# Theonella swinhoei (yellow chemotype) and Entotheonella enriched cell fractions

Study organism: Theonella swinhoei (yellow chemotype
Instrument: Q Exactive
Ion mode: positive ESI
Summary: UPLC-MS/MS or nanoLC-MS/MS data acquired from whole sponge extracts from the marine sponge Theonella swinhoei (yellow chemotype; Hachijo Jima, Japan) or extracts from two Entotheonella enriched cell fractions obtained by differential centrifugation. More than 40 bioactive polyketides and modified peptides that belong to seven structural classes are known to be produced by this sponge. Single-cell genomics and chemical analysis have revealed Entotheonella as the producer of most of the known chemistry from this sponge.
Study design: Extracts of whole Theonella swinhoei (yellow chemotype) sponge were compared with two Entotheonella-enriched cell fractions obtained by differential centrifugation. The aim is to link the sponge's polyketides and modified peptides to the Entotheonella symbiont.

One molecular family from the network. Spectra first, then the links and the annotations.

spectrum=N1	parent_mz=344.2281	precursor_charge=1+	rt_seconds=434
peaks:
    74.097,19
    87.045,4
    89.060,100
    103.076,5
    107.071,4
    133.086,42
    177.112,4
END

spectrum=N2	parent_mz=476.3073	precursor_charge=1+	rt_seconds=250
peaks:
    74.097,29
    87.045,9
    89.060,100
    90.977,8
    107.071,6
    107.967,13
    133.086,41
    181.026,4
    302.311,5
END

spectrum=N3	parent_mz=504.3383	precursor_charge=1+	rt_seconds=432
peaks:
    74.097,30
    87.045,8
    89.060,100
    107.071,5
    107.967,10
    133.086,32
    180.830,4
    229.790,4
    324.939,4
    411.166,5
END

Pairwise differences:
N3 vs N1: delta m/z 160.110, +C8H16O3
N2 vs N1: delta m/z 132.079, +C6H12O3

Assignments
N1: heptaethylene glycol, OCCOCCOCCOCCOCCOCCOCCO or a close isomer (C14H30O8, [M+NH4]+). Likely class: Organooxygen compounds.
N3: The ion is C22H50NO11+. Likely class: Organooxygen compounds. (p = 0.99)
N2: The ion is C20H46NO11+. Likely class: Organooxygen compounds. (p = 0.94)
